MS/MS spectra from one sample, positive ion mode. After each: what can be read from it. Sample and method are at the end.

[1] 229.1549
57.034:11[C3H5O+ (C8H16N2O2 lost)] 57.070:17[C4H9+ (C7H12N2O3 lost)] 67.055:4[C5H7+ (C6H14N2O3 lost)] 70.065:50[C4H8N+ (C7H13NO3 lost)] 71.086:21[C5H11+ (C6H10N2O3 lost)] 81.070:13[C6H9+ (C5H12N2O3 lost)] 85.102:18[C6H13+ (C5H8N2O3 lost)] 86.097:56[C5H12N+ (C6H9NO3 lost)] 95.086:21[C7H11+ (C4H10N2O3 lost)] 116.071:100[C5H10NO2+ (C6H11NO lost)] 124.861:3 148.087:12 153.844:3 155.143:11[C10H19O+ (CH2N2O2 lost)] 164.965:3 164.986:4 173.154:6[C10H21O2+ (CN2O lost)] 187.099:6 188.093:12 188.119:4 211.101:3
What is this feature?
Ion C11H21N2O3+, likely [M+H]+ of C11H20N2O3; structure open. Estimated probability 0.97. Retention 557 s.
Structure candidates for C11H20N2O3 [M+H]+, most likely first: Leucylproline, CC(C)CC(N)C(=O)N1CCCC1C(=O)O, p=0.18 | H-Ile-Pro-OH, CCC(C)C(N)C(=O)N1CCCC1C(=O)O, p=0.04 | other, p=0.78

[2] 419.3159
50.032:4 57.070:53[C4H9+] 71.086:100[C5H11+] 72.042:6 85.101:59[C6H13+] 149.023:70[C8H5O3+] 299.943:5
What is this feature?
Level 4: C26H42O4 | [M+H]+. Retention 574 s.

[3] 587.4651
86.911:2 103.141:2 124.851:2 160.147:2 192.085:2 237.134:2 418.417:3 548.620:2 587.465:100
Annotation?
Not annotated. Retention 620 s.

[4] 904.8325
55.055:26[C4H7+] 55.972:4 57.070:53[C4H9+] 67.055:54[C5H7+] 69.070:74[C5H9+] 71.086:33[C5H11+] 79.054:9[C6H7+] 81.070:81[C6H9+] 83.086:56[C6H11+] 85.101:21[C6H13+] 91.890:5 93.070:24[C7H9+] 95.086:100[C7H11+] 97.101:45[C7H13+] 102.108:5 107.086:11[C8H11+] 109.101:52[C8H13+] 111.117:11[C8H15+] 121.101:46[C9H13+] 123.117:12[C9H15+] 135.117:29[C10H15+] 137.132:5[C10H17+] 265.253:12[C18H33O+] 499.060:7 603.539:36 604.539:18 605.550:72[C39H73O4+] 606.551:10
Identity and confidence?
Ion C57H110NO6+, likely [M+NH4]+ of C57H106O6; structure open. Class: Glycerolipids. Estimated probability 0.97. Retention 643 s.

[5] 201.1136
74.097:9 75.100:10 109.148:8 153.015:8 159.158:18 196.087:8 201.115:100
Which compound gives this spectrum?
No confident match or formula. Retention 658 s.

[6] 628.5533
55.055:5[C4H7+] 57.070:40[C4H9+] 67.055:9[C5H7+] 69.070:6[C5H9+] 71.050:51[C4H7O+] 71.086:34[C5H11+] 73.047:11 81.070:8[C6H9+] 83.086:9[C6H11+] 85.101:14[C6H13+] 89.060:12 91.057:28 95.086:31[C7H11+] 97.102:7[C7H13+] 98.107:6 109.101:13[C8H13+] 123.117:9[C9H15+] 163.801:6 164.806:6 203.826:8 223.064:24 249.155:6 285.008:10 299.060:8 355.072:31 355.283:100[C21H39O4+] 383.315:52[C23H43O4+] 523.474:44[C36H61NO+•]
What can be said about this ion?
Composition C37H74NO6+; not identified further. Estimated probability 1.00. Retention 561 s.

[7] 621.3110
57.070:50[C4H9+] 83.049:2[C5H7O+] 141.070:2[C11H9+] 143.086:3[C11H11+] 147.117:14[C11H15+] 159.080:11[C11H11O+] 175.015:9[C6H8O4P+] 193.041:4 205.041:3 213.165:5[C16H21+] 215.143:21[C15H19O+] 223.052:100[C11H12O3P+] 224.056:6 241.062:14[C11H14O4P+] 241.194:2 243.175:3[C17H23O+] 271.205:26[C19H27O+] 279.114:40[C15H20O3P+] 297.125:7[C15H22O4P+] 335.177:19[C19H28O3P+] 397.061:7 433.151:5 453.124:19[C21H27O7P2+ (C12H24 lost)] 509.185:34[C25H35O7P2+ (C8H16 lost)] 510.186:3 621.310:6[C33H51O7P2+ precursor]
Best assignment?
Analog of Bis (2,4-di-tert-butylphenyl) pentaerythritol diphosphite (CC(C)(C)c1ccc(OP2OCC3(CO2)COP(Oc2ccc(C(C)(C)C)cc2C(C)(C)C)OC3)c(C(C)(C)C)c1); mass difference +15.9949, +O. That gives C33H50O7P2 ([M+H]+). Treat the relationship as a lead only. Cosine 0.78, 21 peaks. Retention 564 s.

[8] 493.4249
55.055:18[C4H7+] 57.070:55[C4H9+] 65.091:4 67.055:36[C5H7+] 69.070:46[C5H9+] 71.086:52[C5H11+] 81.070:72[C6H9+] 83.086:44[C6H11+] 85.101:34[C6H13+] 85.940:5 93.070:5[C7H9+] 95.085:100[C7H11+] 97.101:33[C7H13+] 107.086:6[C8H11+] 109.101:33[C8H13+] 116.111:4 121.101:10[C9H13+] 123.117:9[C9H15+] 135.117:9[C10H15+] 137.132:10[C10H17+] 155.143:22[C10H19O+] 198.914:5 245.988:5 265.253:8[C18H33O+] 406.339:5 447.345:5 452.342:5 493.426:83[C31H57O4+ precursor]
What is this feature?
Composition C31H57O4+; not identified further. Estimated probability 1.00. Retention 564 s.

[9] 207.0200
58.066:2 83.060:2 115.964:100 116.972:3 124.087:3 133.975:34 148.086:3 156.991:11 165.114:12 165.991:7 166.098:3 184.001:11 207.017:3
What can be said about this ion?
Unassigned. Retention 666 s.

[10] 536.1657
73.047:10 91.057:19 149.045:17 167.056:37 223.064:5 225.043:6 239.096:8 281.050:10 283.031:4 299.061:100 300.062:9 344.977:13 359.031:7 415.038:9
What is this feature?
Unassigned. Retention 611 s.

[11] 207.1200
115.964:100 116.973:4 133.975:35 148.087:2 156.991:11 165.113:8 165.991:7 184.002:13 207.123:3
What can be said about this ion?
Not annotated. Retention 603 s.

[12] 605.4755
57.070:27[C4H9+] 64.018:5 67.055:11[C5H7+] 69.070:10[C5H9+] 71.086:13[C5H11+] 71.902:5 81.070:10[C6H9+] 83.086:23[C6H11+] 95.086:33[C7H11+] 97.101:8[C7H13+] 109.101:10[C8H13+] 123.117:7[C9H15+] 158.196:6 161.168:7 177.931:6 203.182:7 293.209:8[C16H30NaO3+] 605.474:100[C35H66NaO6+ precursor]
Identity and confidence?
Ion C35H66NaO6+, likely [M+Na]+ of C35H66O6; structure open. Class: Glycerolipids. Estimated probability 0.93. Retention 594 s.

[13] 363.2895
64.977:2 69.070:2 71.086:4[C5H11+] 81.070:11[C6H9+] 95.086:10[C7H11+] 97.065:2 107.086:3 109.065:4[C7H9O+] 119.086:2 121.101:3 123.080:18[C8H11O+] 179.143:92[C12H19O+ (C11H20O2 lost)] 180.920:2 244.896:3 285.124:3 307.226:9[C19H31O3+ (C4H8 lost)] 331.263:9[C22H35O2+ (CH4O lost)] 352.783:2 363.290:100[C23H39O3+ precursor]
Identity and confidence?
Composition C23H39O3+; not identified further. Estimated probability 0.96. Retention 554 s.

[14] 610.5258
57.070:88[C4H9+] 59.050:76[C3H7O+] 71.086:100[C5H11+] 72.992:5[C2HO3+] 85.101:82[C6H13+] 89.060:6 96.079:6 97.101:5[C7H13+] 117.091:26[C6H13O2+] 227.238:7[C15H31O+] 245.908:5 283.264:9[C18H35O2+] 285.279:9[C18H37O2+] 324.221:4 380.433:5 449.843:5
Annotation?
Ion C33H72NO8+, likely [M+NH4]+ of C33H68O8; structure open. Estimated probability 0.91. Retention 575 s.
Structure candidates for C33H68O8 [M+NH4]+, most likely first: CCCCCCCCCCCCOCC(C)OCC(C)OCC(C)OCC(C)OCC(C)OCC(C)OCC(C)O (in silico), p=0.13 | CCCCCCCCCCCCOC(C)COC(C)COC(C)COC(C)COC(C)COC(C)COC(C)CO (in silico), p=0.04 | other, p=0.83

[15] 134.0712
66.034:3[C4H4N+ (C3H4N2 lost)] 89.002:1 89.060:1 90.001:3 91.001:1 93.045:6[C5H5N2+ (C2H3N lost)] 94.065:1[C6H8N+ (CN2 lost)] 99.006:2 107.060:2[C6H7N2+ (HCN lost)] 110.060:2 111.056:1 118.065:1 119.957:1 134.071:100[C7H8N3+ precursor]
What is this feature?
Composition C7H8N3+; not identified further. Estimated probability 1.00. Retention 710 s.

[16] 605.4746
55.055:11[C4H7+] 57.070:34[C4H9+] 60.896:5 67.054:11[C5H7+] 69.070:26[C5H9+] 71.049:11[C4H7O+] 71.086:32[C5H11+] 81.070:33[C6H9+] 83.086:26[C6H11+] 85.101:26[C6H13+] 88.095:6 89.950:7 95.086:41[C7H11+] 97.101:11[C7H13+] 109.101:14[C8H13+] 121.101:7[C9H13+] 123.117:8[C9H15+] 247.882:7 327.253:10[C19H35O4+] 355.285:9[C21H39O4+] 392.667:7 495.440:28 517.422:10[C31H58NaO4+ (C4H8O2 lost)] 605.472:100[C35H66NaO6+ precursor]
What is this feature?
Ion C35H66NaO6+, likely [M+Na]+ of C35H66O6; structure open. Estimated probability 0.98. Retention 669 s.

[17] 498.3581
57.070:26[C4H9+] 71.049:6[C4H7O+] 71.086:9[C5H11+] 89.060:7 95.085:6[C7H11+] 107.049:100[C7H7O+] 109.102:5[C8H13+] 128.102:5 163.111:49[C11H15O+] 191.106:12[C12H15O2+] 219.175:27[C15H23O+] 247.170:32[C16H23O2+] 285.148:33[C18H21O3+] 379.740:7
Annotation?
Composition C31H48NO4+; not identified further. Estimated probability 0.98. Retention 557 s.

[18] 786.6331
57.070:40[C4H9+] 59.050:14[C3H7O+] 69.070:2 71.086:47[C5H11+] 73.065:10[C4H9O+] 83.086:2 85.101:32[C6H13+] 86.097:8[C5H12N+] 87.044:8[C4H7O2+] 89.060:100 97.101:3 99.117:4 111.117:3 113.132:2 117.091:8[C6H13O2+] 125.000:2 131.107:11[C7H15O2+] 133.086:3 177.113:9 182.180:2 184.073:72[C5H15NO4P+] 257.248:19[C16H33O2+]
Annotation?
Level 4: C45H89NO7P+. Retention 557 s.

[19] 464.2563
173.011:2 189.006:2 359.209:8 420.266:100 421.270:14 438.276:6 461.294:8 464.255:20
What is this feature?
No confident match or formula. Retention 554 s.

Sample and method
Source given for the study: food fermentation metagenome
Acquired on: Q Exactive
Preparation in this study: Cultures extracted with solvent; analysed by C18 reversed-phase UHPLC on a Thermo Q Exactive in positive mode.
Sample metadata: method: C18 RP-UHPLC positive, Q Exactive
Study: cheese cultures - Jan 2018
